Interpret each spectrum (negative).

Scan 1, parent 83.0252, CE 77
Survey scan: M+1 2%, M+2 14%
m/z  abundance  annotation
40.0068  92
41.0145  359
45.9071  59
64.9982  55
68.0019  86  C2N2O-•
83.0253  999  precursor
Interpretation: Ion C3H3N2O-, likely [M-H]- of C3H4N2O; structure open. Elutes at 728 s.
Chance of each structure for C3H4N2O [M-H]-: N-cyanoacetamide, CC(=O)NC#N: 43%; none of these: 57%

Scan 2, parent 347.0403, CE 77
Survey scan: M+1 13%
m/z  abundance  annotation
78.9592  999  O3P- metaphosphate
96.9697  304  H2O4P- dihydrogen phosphate
108.9486  63
135.0317  179  C5H3N4O- (piece *n1cnc2c(=O)nc[nH]c21)
228.8962  60
Interpretation: Inosine-5'-monophosphate, O=c1nc[nH]c2c1ncn2C1OC(COP(=O)(O)O)C(O)C1O; C10H13N4O8P, [M-H]-. No standard was run. Likely class: Purine nucleotides. Elutes at 728 s.
Chance of each structure for C10H13N4O8P [M-H]-: Inosine-5'-monophosphate, O=c1nc[nH]c2c1ncn2C1OC(COP(=O)(O)O)C(O)C1O: 91%; none of these: 9%

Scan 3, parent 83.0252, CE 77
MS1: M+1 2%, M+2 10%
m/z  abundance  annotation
40.0069  54
41.0146  320
41.9987  78  CNO- (C2H3N lost)
68.0020  100  C2N2O-•
83.0253  999  precursor
Interpretation: Ion C3H3N2O-, likely [M-H]- of C3H4N2O; structure open. Elutes at 732 s.
Chance of each structure for C3H4N2O [M-H]-: N-cyanoacetamide, CC(=O)NC#N: 43%; none of these: 57%

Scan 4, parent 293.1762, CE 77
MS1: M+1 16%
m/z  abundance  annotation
58.0656  80
220.1474  538  C14H20O2-•
221.1550  999  C14H21O2- (C3H4O2 lost)
236.1054  544  C13H16O4-•
285.2062  92
Interpretation: The ion is C17H25O4-. Likely class: Prenol lipids. Elutes at 732 s.

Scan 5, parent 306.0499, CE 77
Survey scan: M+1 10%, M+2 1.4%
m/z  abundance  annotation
78.9591  999  O3P- metaphosphate
96.9699  182  H2O4P- dihydrogen phosphate
110.0360  65  C4H4N3O- (piece *n1ccc(N)nc1=O)
128.0354  53  C5H6NO3- (C4H7N2O4P lost)
143.0467  99  C5H7N2O3- (C4H6NO4P lost)
195.0071  175  C5H8O6P- (piece *C1CC(O)C(COP(=O)(O)O)O1)
293.6953  51
Interpretation: 2'-deoxycytidine 5'-monophosphate, Nc1ccn(C2CC(O)C(COP(=O)(O)O)O2)c(=O)n1; C9H14N3O7P, [M-H]-. No standard was run. Elutes at 733 s.
Chance of each structure for C9H14N3O7P [M-H]-: 2'-deoxycytidine 5'-monophosphate, Nc1ccn(C2CC(O)C(COP(=O)(O)O)O2)c(=O)n1: 93%; none of these: 7%

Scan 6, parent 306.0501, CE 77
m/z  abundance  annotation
78.9593  999  O3P- metaphosphate
96.9696  194  H2O4P- dihydrogen phosphate
110.0365  157  C4H4N3O- (piece *n1ccc(N)nc1=O)
143.0468  333  C5H7N2O3- (C4H6NO4P lost)
300.7771  119
Interpretation: 2'-deoxycytidine 5'-monophosphate, Nc1ccn(C2CC(O)C(COP(=O)(O)O)O2)c(=O)n1; C9H14N3O7P, [M-H]-. No standard was run. Likely class: Pyrimidine nucleotides. Elutes at 737 s.
Chance of each structure for C9H14N3O7P [M-H]-: 2'-deoxycytidine 5'-monophosphate, Nc1ccn(C2CC(O)C(COP(=O)(O)O)O2)c(=O)n1: 91%; none of these: 9%

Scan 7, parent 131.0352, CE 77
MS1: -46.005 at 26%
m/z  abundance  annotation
87.0453  999  C4H7O2- (CO2 lost)
106.8807  131
113.0243  159  C5H5O3- (H2O lost)
131.0351  326  precursor
Interpretation: The ion is C5H7O4-. Elutes at 737 s.

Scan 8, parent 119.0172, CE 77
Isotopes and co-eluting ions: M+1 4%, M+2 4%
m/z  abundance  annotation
42.9733  53
44.0523  50
59.9674  88
60.9754  113  CHOS- (C3H6O lost)
76.9703  701  CHO2S- (C3H6 lost)
93.9445  65
101.0069  79  C4H5OS- (H2O lost)
119.0172  999  precursor
Interpretation: Tentative composition C4H7O2S-. Likely class: Sulfonyls. Elutes at 743 s.

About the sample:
MS platform: Thermo Orbitrap Exploris 240
Run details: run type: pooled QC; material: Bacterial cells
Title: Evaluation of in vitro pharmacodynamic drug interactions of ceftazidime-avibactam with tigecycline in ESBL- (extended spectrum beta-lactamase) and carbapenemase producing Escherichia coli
